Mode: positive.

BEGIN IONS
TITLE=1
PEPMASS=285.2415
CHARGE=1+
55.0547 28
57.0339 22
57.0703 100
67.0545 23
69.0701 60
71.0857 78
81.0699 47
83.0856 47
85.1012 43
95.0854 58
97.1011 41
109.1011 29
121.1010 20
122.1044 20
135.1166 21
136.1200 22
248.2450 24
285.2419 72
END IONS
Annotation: Composition C17H33O3+; not identified further. Retention 406 s.
Fragment ions: m/z 285.2419 C17H33O3+ precursor; m/z 135.1166 C10H15+; m/z 121.1010 C9H13+; m/z 109.1011 C8H13+; m/z 97.1011 C7H13+; m/z 95.0854 C7H11+; m/z 85.1012 C6H13+; m/z 83.0856 C6H11+; m/z 81.0699 C6H9+; m/z 71.0857 C5H11+; m/z 69.0701 C5H9+; m/z 67.0545 C5H7+; m/z 57.0703 C4H9+; m/z 57.0339 C3H5O+; m/z 55.0547 C4H7+

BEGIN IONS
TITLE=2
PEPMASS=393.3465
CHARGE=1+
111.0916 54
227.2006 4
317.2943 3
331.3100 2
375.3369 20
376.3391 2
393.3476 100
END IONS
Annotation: Composition C24H45N2O2+; not identified further. Retention 425 s.
Fragment ions: m/z 393.3476 C24H45N2O2+ precursor; m/z 375.3369 C24H43N2O+; m/z 331.3100 C22H39N2+; m/z 317.2943 C21H37N2+; m/z 227.2006 C14H27O2+; m/z 111.0916 C6H11N2+

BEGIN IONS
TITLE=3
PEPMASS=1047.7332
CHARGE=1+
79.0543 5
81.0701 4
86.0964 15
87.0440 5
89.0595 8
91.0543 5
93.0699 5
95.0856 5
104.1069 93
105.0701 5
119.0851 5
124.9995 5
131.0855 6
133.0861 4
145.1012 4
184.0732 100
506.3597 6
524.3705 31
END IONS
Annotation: Composition C52H109N2O14P2+; not identified further. Likely class: Glycerophospholipids. Retention 414 s.
Fragment ions: m/z 184.0732 C5H15NO4P+; m/z 131.0855 C10H11+; m/z 124.9995 C2H6O4P+; m/z 119.0851 C9H11+; m/z 105.0701 C8H9+; m/z 104.1069 C5H14NO+; m/z 95.0856 C7H11+; m/z 93.0699 C7H9+; m/z 91.0543 C7H7+; m/z 87.0440 C4H7O2+; m/z 86.0964 C5H12N+; m/z 79.0543 C6H7+

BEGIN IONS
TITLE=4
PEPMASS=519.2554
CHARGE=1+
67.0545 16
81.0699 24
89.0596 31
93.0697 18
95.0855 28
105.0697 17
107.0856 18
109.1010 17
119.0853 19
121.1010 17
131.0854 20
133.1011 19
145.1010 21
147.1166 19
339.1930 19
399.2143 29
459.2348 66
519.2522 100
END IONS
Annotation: Ion C26H40NaO9+, likely [M+Na]+ of C26H40O9; structure open. Retention 351 s.
Fragment ions: m/z 519.2522 C26H40NaO9+ precursor; m/z 459.2348 C24H36NaO7+; m/z 339.1930 C20H28NaO3+; m/z 147.1166 C11H15+; m/z 145.1010 C11H13+; m/z 131.0854 C10H11+; m/z 121.1010 C9H13+; m/z 119.0853 C9H11+; m/z 109.1010 C8H13+; m/z 107.0856 C8H11+; m/z 105.0697 C8H9+; m/z 95.0855 C7H11+; m/z 93.0697 C7H9+; m/z 89.0596 C4H9O2+; m/z 81.0699 C6H9+; m/z 67.0545 C5H7+

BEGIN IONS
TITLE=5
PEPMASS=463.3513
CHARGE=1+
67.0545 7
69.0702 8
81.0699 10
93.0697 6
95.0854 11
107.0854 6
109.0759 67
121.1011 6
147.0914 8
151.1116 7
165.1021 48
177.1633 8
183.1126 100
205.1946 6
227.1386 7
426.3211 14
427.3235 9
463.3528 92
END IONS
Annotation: Tentative composition C27H47N2O4+. Retention 373 s.
Fragment ions: m/z 463.3528 C27H47N2O4+ precursor; m/z 426.3211 C27H42N2O2+•; m/z 227.1386 C11H19N2O3+; m/z 205.1946 C15H25+; m/z 183.1126 C9H15N2O2+; m/z 177.1633 C13H21+; m/z 165.1021 C9H13N2O+; m/z 151.1116 C10H15O+; m/z 147.0914 C9H11N2+; m/z 121.1011 C9H13+; m/z 109.0759 C6H9N2+; m/z 107.0854 C8H11+; m/z 95.0854 C7H11+; m/z 93.0697 C7H9+; m/z 81.0699 C6H9+; m/z 69.0702 C5H9+; m/z 67.0545 C5H7+

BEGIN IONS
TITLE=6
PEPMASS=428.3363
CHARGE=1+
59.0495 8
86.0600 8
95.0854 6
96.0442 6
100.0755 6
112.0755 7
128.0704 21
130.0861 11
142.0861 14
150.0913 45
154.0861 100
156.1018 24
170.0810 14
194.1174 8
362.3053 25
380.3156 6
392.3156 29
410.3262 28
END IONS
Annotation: Composition C24H46NO5+; not identified further. Retention 376 s.
Fragment ions: m/z 410.3262 C24H44NO4+; m/z 392.3156 C24H42NO3+; m/z 380.3156 C23H42NO3+; m/z 362.3053 C23H40NO2+; m/z 194.1174 C11H16NO2+; m/z 170.0810 C8H12NO3+; m/z 156.1018 C8H14NO2+; m/z 154.0861 C8H12NO2+; m/z 150.0913 C9H12NO+; m/z 142.0861 C7H12NO2+; m/z 130.0861 C6H12NO2+; m/z 128.0704 C6H10NO2+; m/z 112.0755 C6H10NO+; m/z 100.0755 C5H10NO+; m/z 96.0442 C5H6NO+; m/z 95.0854 C7H11+; m/z 86.0600 C4H8NO+; m/z 59.0495 C3H7O+

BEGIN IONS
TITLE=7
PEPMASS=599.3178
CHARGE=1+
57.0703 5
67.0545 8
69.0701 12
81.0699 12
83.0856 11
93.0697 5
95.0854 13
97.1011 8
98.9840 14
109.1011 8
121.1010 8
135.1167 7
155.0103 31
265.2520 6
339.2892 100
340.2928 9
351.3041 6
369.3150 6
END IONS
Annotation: [M+H]+ of LPI 18:1, C27H51O12P. Retention 341 s.
Fragment ions: m/z 369.3150 C26H41O+; m/z 351.3041 C26H39+; m/z 339.2892 C21H39O3+; m/z 265.2520 C18H33O+; m/z 155.0103 C3H8O5P+; m/z 135.1167 C10H15+; m/z 121.1010 C9H13+; m/z 109.1011 C8H13+; m/z 98.9840 H4O4P+; m/z 97.1011 C7H13+; m/z 95.0854 C7H11+; m/z 93.0697 C7H9+; m/z 83.0856 C6H11+; m/z 81.0699 C6H9+; m/z 69.0701 C5H9+; m/z 67.0545 C5H7+; m/z 57.0703 C4H9+

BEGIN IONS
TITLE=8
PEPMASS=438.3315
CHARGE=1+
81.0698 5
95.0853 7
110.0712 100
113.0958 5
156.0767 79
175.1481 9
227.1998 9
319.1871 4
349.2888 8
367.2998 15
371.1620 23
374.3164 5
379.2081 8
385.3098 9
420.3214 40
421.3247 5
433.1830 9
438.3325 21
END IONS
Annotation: Ion C24H44N3O4+, likely [M+H]+ of C24H43N3O4; structure open. Retention 344 s.
Fragment ions: m/z 438.3325 C24H44N3O4+ precursor; m/z 420.3214 C24H42N3O3+; m/z 374.3164 C23H40N3O+; m/z 367.2998 C24H37N3+•; m/z 227.1998 C14H27O2+; m/z 175.1481 C13H19+; m/z 156.0767 C6H10N3O2+; m/z 113.0958 C7H13O+; m/z 110.0712 C5H8N3+; m/z 95.0853 C7H11+; m/z 81.0698 C6H9+

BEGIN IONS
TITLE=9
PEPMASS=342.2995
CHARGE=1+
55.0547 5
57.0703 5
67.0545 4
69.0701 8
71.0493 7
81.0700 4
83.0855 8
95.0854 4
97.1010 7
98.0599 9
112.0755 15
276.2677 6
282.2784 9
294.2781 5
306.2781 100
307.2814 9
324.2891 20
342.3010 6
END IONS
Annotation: Ion C20H40NO3+, likely [M+H]+ of C20H39NO3; structure open. Retention 380 s.
Fragment ions: m/z 342.3010 C20H40NO3+ precursor; m/z 324.2891 C20H38NO2+; m/z 306.2781 C20H36NO+; m/z 294.2781 C19H36NO+; m/z 282.2784 C18H36NO+; m/z 276.2677 C19H34N+; m/z 112.0755 C6H10NO+; m/z 98.0599 C5H8NO+; m/z 97.1010 C7H13+; m/z 83.0855 C6H11+; m/z 81.0700 C6H9+; m/z 71.0493 C4H7O+; m/z 69.0701 C5H9+; m/z 57.0703 C4H9+; m/z 55.0547 C4H7+

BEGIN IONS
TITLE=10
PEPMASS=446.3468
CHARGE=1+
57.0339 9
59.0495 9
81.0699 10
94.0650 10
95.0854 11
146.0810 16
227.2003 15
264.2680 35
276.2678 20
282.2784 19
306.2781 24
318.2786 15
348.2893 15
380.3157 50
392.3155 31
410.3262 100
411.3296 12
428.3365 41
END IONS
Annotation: Ion C24H48NO6+, likely [M+H]+ of C24H47NO6; structure open. Retention 393 s.
Fragment ions: m/z 428.3365 C24H46NO5+; m/z 410.3262 C24H44NO4+; m/z 392.3155 C24H42NO3+; m/z 380.3157 C23H42NO3+; m/z 348.2893 C22H38NO2+; m/z 318.2786 C21H36NO+; m/z 282.2784 C18H36NO+; m/z 264.2680 C18H34N+; m/z 227.2003 C14H27O2+; m/z 146.0810 C6H12NO3+; m/z 95.0854 C7H11+; m/z 94.0650 C6H8N+; m/z 81.0699 C6H9+; m/z 59.0495 C3H7O+; m/z 57.0339 C3H5O+

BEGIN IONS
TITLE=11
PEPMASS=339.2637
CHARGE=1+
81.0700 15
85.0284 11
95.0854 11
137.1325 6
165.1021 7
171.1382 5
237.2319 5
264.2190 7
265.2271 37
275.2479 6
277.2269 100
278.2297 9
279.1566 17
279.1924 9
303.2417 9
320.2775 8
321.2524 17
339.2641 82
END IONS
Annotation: Ion C19H35N2O3+, likely [M+H]+ of C19H34N2O3; structure open. Retention 327 s.
Fragment ions: m/z 339.2641 C19H35N2O3+ precursor; m/z 321.2524 C19H33N2O2+; m/z 303.2417 C19H31N2O+; m/z 277.2269 C17H29N2O+; m/z 275.2479 C18H31N2+; m/z 265.2271 C16H29N2O+; m/z 237.2319 C15H29N2+; m/z 171.1382 C10H19O2+; m/z 165.1021 C9H13N2O+; m/z 137.1325 C10H17+; m/z 95.0854 C7H11+; m/z 85.0284 C4H5O2+; m/z 81.0700 C6H9+

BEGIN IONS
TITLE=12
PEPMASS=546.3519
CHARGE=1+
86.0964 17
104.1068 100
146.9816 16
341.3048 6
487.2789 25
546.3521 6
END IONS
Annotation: Composition C26H54NNaO7P+; not identified further. Likely class: Glycerophospholipids. Retention 410 s.
Fragment ions: m/z 546.3521 C26H54NNaO7P+ precursor; m/z 487.2789 C23H45NaO7P+; m/z 341.3048 C21H41O3+; m/z 146.9816 C2H5NaO4P+; m/z 104.1068 C5H14NO+; m/z 86.0964 C5H12N+

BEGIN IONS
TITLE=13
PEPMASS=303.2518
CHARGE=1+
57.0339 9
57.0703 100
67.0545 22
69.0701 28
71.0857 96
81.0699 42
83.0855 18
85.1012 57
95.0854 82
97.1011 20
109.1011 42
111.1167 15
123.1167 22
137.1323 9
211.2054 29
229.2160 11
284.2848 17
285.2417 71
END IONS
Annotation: MG 14:0, C17H34O4, [M+H]+ (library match). Branching and the place of the chain on the backbone are not determined. (monoacylglycerol). Retention 406 s.
Fragment ions: m/z 285.2417 C17H33O3+; m/z 229.2160 C14H29O2+; m/z 211.2054 C14H27O+; m/z 137.1323 C10H17+; m/z 123.1167 C9H15+; m/z 111.1167 C8H15+; m/z 109.1011 C8H13+; m/z 97.1011 C7H13+; m/z 95.0854 C7H11+; m/z 85.1012 C6H13+; m/z 83.0855 C6H11+; m/z 81.0699 C6H9+; m/z 71.0857 C5H11+; m/z 69.0701 C5H9+; m/z 67.0545 C5H7+; m/z 57.0703 C4H9+; m/z 57.0339 C3H5O+

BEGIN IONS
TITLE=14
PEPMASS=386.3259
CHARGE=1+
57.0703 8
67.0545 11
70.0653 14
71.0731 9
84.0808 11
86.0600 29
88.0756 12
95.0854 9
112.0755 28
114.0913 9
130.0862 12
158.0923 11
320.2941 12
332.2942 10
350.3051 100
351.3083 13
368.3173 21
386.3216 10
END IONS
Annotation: Composition C22H44NO4+; not identified further. Retention 365 s.
Fragment ions: m/z 386.3216 C22H44NO4+ precursor; m/z 368.3173 C22H42NO3+; m/z 350.3051 C22H40NO2+; m/z 332.2942 C22H38NO+; m/z 320.2941 C21H38NO+; m/z 130.0862 C6H12NO2+; m/z 114.0913 C6H12NO+; m/z 112.0755 C6H10NO+; m/z 95.0854 C7H11+; m/z 88.0756 C4H10NO+; m/z 86.0600 C4H8NO+; m/z 84.0808 C5H10N+; m/z 70.0653 C4H8N+; m/z 67.0545 C5H7+; m/z 57.0703 C4H9+

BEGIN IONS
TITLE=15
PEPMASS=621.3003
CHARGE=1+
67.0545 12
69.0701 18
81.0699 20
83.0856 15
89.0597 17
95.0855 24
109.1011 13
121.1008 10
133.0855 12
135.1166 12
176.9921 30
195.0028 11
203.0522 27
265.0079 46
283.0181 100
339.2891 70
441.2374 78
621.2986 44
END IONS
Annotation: Ion C27H51NaO12P+, likely [M+Na]+ of C27H51O12P; structure open. Likely class: Glycerophospholipids. Retention 341 s.
Fragment ions: m/z 621.2986 C27H51NaO12P+ precursor; m/z 441.2374 C21H39NaO6P+; m/z 339.2891 C21H39O3+; m/z 283.0181 C6H13NaO9P+; m/z 265.0079 C6H11NaO8P+; m/z 203.0522 C6H12NaO6+; m/z 195.0028 C3H9NaO6P+; m/z 176.9921 C3H7NaO5P+; m/z 135.1166 C10H15+; m/z 121.1008 C9H13+; m/z 109.1011 C8H13+; m/z 95.0855 C7H11+; m/z 89.0597 C4H9O2+; m/z 83.0856 C6H11+; m/z 81.0699 C6H9+; m/z 69.0701 C5H9+; m/z 67.0545 C5H7+

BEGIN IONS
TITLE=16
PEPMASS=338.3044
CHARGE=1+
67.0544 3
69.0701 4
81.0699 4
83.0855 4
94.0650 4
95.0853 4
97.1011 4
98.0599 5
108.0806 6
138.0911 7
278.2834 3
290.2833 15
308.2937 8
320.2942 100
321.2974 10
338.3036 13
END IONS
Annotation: Composition C21H40NO2+; not identified further. Retention 422 s.
Fragment ions: m/z 338.3036 C21H40NO2+ precursor; m/z 320.2942 C21H38NO+; m/z 308.2937 C20H38NO+; m/z 290.2833 C20H36N+; m/z 138.0911 C8H12NO+; m/z 108.0806 C7H10N+; m/z 98.0599 C5H8NO+; m/z 94.0650 C6H8N+; m/z 81.0699 C6H9+; m/z 69.0701 C5H9+

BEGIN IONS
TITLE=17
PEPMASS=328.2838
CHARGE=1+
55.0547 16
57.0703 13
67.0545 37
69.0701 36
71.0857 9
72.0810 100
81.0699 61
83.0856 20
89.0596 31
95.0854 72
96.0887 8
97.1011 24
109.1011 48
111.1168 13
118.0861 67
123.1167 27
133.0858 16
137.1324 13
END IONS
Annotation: Ion C19H38NO3+, likely [M+H]+ of C19H37NO3; structure open. Likely class: Carboxylic acids and derivatives. Retention 427 s.
Fragment ions: m/z 137.1324 C10H17+; m/z 123.1167 C9H15+; m/z 118.0861 C5H12NO2+; m/z 111.1168 C8H15+; m/z 109.1011 C8H13+; m/z 97.1011 C7H13+; m/z 95.0854 C7H11+; m/z 83.0856 C6H11+; m/z 81.0699 C6H9+; m/z 72.0810 C4H10N+; m/z 71.0857 C5H11+; m/z 69.0701 C5H9+; m/z 67.0545 C5H7+; m/z 57.0703 C4H9+; m/z 55.0547 C4H7+

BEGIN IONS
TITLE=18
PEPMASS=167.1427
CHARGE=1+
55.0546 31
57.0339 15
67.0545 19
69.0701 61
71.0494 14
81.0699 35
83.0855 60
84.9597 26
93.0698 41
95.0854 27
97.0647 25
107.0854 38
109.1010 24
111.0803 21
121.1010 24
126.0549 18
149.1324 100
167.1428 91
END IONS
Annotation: Level 3: related to the [M+H-2H2O]+ ion of 12-Hydroxy lauric acid, O=C(O)CCCCCCCCCCCO, with -CH2 (-14.0157 Da). Ion formula C11H19O+. Treat the relationship as a lead only. Retention 411 s.
Fragment ions: m/z 167.1428 C11H19O+ precursor; m/z 149.1324 C11H17+; m/z 121.1010 C9H13+; m/z 111.0803 C7H11O+; m/z 109.1010 C8H13+; m/z 107.0854 C8H11+; m/z 97.0647 C6H9O+; m/z 95.0854 C7H11+; m/z 93.0698 C7H9+; m/z 83.0855 C6H11+; m/z 81.0699 C6H9+; m/z 71.0494 C4H7O+; m/z 69.0701 C5H9+; m/z 67.0545 C5H7+; m/z 57.0339 C3H5O+; m/z 55.0546 C4H7+

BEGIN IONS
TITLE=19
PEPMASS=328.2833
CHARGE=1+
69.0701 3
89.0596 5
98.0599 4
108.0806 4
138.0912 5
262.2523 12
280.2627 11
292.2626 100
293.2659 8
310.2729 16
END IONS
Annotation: Ion C19H38NO3+, likely [M+H]+ of C19H37NO3; structure open. Retention 370 s.
Fragment ions: m/z 310.2729 C19H36NO2+; m/z 292.2626 C19H34NO+; m/z 280.2627 C18H34NO+; m/z 262.2523 C18H32N+; m/z 138.0912 C8H12NO+

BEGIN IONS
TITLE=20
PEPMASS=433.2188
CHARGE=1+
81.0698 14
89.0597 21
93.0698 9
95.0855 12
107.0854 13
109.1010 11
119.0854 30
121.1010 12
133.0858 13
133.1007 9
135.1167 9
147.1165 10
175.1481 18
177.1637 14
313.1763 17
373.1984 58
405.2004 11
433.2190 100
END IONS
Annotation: Ion C22H34NaO7+, likely [M+Na]+ of C22H34O7; structure open. Retention 340 s.
Fragment ions: m/z 433.2190 C22H34NaO7+ precursor; m/z 373.1984 C20H30NaO5+; m/z 313.1763 C18H26NaO3+; m/z 177.1637 C13H21+; m/z 175.1481 C13H19+; m/z 147.1165 C11H15+; m/z 135.1167 C10H15+; m/z 121.1010 C9H13+; m/z 119.0854 C9H11+; m/z 109.1010 C8H13+; m/z 107.0854 C8H11+; m/z 95.0855 C7H11+; m/z 93.0698 C7H9+; m/z 89.0597 C4H9O2+; m/z 81.0698 C6H9+

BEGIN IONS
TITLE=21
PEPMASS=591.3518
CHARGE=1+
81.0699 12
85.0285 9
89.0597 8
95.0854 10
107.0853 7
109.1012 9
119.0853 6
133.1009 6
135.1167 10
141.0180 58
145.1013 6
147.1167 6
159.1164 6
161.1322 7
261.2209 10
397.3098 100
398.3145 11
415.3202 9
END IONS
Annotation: Ion C33H51O9+, likely [M+H]+ of C33H50O9; structure open. Likely class: Steroids and steroid derivatives. Retention 324 s.
Fragment ions: m/z 415.3202 C27H43O3+; m/z 397.3098 C27H41O2+; m/z 261.2209 C18H29O+; m/z 161.1322 C12H17+; m/z 159.1164 C12H15+; m/z 147.1167 C11H15+; m/z 145.1013 C11H13+; m/z 141.0180 C6H5O4+; m/z 135.1167 C10H15+; m/z 119.0853 C9H11+; m/z 109.1012 C8H13+; m/z 107.0853 C8H11+; m/z 95.0854 C7H11+; m/z 85.0285 C4H5O2+; m/z 81.0699 C6H9+

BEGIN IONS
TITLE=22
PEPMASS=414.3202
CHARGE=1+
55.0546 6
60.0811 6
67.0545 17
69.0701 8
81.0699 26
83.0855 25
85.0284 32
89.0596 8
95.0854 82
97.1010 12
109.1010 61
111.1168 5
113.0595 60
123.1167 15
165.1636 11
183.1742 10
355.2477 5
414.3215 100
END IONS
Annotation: Composition C23H44NO5+; not identified further. Retention 379 s.
Fragment ions: m/z 414.3215 C23H44NO5+ precursor; m/z 355.2477 C20H35O5+; m/z 183.1742 C12H23O+; m/z 165.1636 C12H21+; m/z 123.1167 C9H15+; m/z 113.0595 C6H9O2+; m/z 111.1168 C8H15+; m/z 109.1010 C8H13+; m/z 97.1010 C7H13+; m/z 95.0854 C7H11+; m/z 85.0284 C4H5O2+; m/z 83.0855 C6H11+; m/z 81.0699 C6H9+; m/z 69.0701 C5H9+; m/z 67.0545 C5H7+; m/z 60.0811 C3H10N+; m/z 55.0546 C4H7+

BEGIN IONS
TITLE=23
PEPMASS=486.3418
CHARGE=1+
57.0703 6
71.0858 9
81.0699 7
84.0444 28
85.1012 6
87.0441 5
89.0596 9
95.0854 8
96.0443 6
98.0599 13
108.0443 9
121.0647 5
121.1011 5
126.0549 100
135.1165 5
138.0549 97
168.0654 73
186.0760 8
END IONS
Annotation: Ion C26H48NO7+, likely [M+H]+ of C26H47NO7; structure open. Retention 416 s.
Fragment ions: m/z 186.0760 C8H12NO4+; m/z 168.0654 C8H10NO3+; m/z 138.0549 C7H8NO2+; m/z 135.1165 C10H15+; m/z 126.0549 C6H8NO2+; m/z 121.1011 C9H13+; m/z 121.0647 C8H9O+; m/z 108.0443 C6H6NO+; m/z 98.0599 C5H8NO+; m/z 96.0443 C5H6NO+; m/z 95.0854 C7H11+; m/z 87.0441 C4H7O2+; m/z 85.1012 C6H13+; m/z 84.0444 C4H6NO+; m/z 81.0699 C6H9+; m/z 71.0858 C5H11+; m/z 57.0703 C4H9+

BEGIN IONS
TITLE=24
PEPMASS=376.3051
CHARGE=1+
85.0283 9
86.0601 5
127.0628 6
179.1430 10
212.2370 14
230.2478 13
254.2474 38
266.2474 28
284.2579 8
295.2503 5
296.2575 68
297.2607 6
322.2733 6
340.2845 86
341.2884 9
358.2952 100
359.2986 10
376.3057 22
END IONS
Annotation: Ion C20H42NO5+, likely [M+H]+ of C20H41NO5; structure open. Retention 326 s.
Fragment ions: m/z 376.3057 C20H42NO5+ precursor; m/z 358.2952 C20H40NO4+; m/z 340.2845 C20H38NO3+; m/z 322.2733 C20H36NO2+; m/z 296.2575 C18H34NO2+; m/z 284.2579 C17H34NO2+; m/z 266.2474 C17H32NO+; m/z 254.2474 C16H32NO+; m/z 230.2478 C14H32NO+; m/z 212.2370 C14H30N+; m/z 179.1430 C12H19O+; m/z 86.0601 C4H8NO+; m/z 85.0283 C4H5O2+

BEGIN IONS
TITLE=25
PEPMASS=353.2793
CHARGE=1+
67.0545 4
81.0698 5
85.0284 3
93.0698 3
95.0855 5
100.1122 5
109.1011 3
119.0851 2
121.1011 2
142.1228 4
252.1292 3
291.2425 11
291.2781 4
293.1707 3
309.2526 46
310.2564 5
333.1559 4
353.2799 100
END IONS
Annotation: Tentative composition C20H37N2O3+. Retention 325 s.
Fragment ions: m/z 353.2799 C20H37N2O3+ precursor; m/z 309.2526 C18H33N2O2+; m/z 291.2781 C19H35N2+; m/z 291.2425 C18H31N2O+; m/z 142.1228 C8H16NO+; m/z 121.1011 C9H13+; m/z 119.0851 C9H11+; m/z 109.1011 C8H13+; m/z 100.1122 C6H14N+; m/z 95.0855 C7H11+; m/z 93.0698 C7H9+; m/z 85.0284 C4H5O2+; m/z 81.0698 C6H9+; m/z 67.0545 C5H7+

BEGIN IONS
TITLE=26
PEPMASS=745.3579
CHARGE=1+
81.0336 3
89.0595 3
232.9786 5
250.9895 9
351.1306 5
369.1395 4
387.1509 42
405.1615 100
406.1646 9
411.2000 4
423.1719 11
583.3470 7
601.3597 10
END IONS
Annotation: No confident match or formula. Retention 323 s.

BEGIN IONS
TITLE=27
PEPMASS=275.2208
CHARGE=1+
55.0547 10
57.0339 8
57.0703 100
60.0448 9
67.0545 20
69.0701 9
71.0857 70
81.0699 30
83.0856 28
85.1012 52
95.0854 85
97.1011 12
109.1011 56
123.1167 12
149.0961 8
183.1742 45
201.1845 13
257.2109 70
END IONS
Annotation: [M+H]+ of MG 12:0, C15H30O4. Retention 366 s.
Fragment ions: m/z 257.2109 C15H29O3+; m/z 201.1845 C12H25O2+; m/z 183.1742 C12H23O+; m/z 149.0961 C10H13O+; m/z 123.1167 C9H15+; m/z 109.1011 C8H13+; m/z 97.1011 C7H13+; m/z 95.0854 C7H11+; m/z 85.1012 C6H13+; m/z 83.0856 C6H11+; m/z 81.0699 C6H9+; m/z 71.0857 C5H11+; m/z 69.0701 C5H9+; m/z 67.0545 C5H7+; m/z 57.0703 C4H9+; m/z 57.0339 C3H5O+; m/z 55.0547 C4H7+

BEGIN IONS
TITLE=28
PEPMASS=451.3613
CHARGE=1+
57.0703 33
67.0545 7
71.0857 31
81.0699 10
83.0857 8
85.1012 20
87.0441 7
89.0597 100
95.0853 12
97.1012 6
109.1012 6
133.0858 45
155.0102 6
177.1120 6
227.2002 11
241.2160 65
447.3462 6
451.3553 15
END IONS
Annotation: Ion C24H51O7+, likely [M+H]+ of C24H50O7; structure open. Retention 417 s.
Candidates for C24H50O7 [M+H]+, with the chance of each: Hexaethylene glycol monododecyl ether, CCCCCCCCCCCCOCCOCCOCCOCCOCCOCCO, p=0.26; none of these, p=0.74
Fragment ions: m/z 241.2160 C15H29O2+; m/z 227.2002 C14H27O2+; m/z 109.1012 C8H13+; m/z 97.1012 C7H13+; m/z 95.0853 C7H11+; m/z 87.0441 C4H7O2+; m/z 85.1012 C6H13+; m/z 83.0857 C6H11+; m/z 81.0699 C6H9+; m/z 71.0857 C5H11+; m/z 67.0545 C5H7+; m/z 57.0703 C4H9+

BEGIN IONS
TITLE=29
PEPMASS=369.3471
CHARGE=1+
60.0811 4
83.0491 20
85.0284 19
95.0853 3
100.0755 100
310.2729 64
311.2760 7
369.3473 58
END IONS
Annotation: Composition C22H45N2O2+; not identified further. Retention 379 s.
Fragment ions: m/z 369.3473 C22H45N2O2+ precursor; m/z 310.2729 C19H36NO2+; m/z 100.0755 C5H10NO+; m/z 85.0284 C4H5O2+; m/z 83.0491 C5H7O+; m/z 60.0811 C3H10N+

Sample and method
Organism: Homo sapiens
MS platform: Q Exactive
Study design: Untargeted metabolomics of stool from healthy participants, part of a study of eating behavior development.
Clinical group: healthy
Extract: ethanol-water (9:1)
Material: stool
Method: C18 RP-UHPLC, Q Exactive, positive mode
Project: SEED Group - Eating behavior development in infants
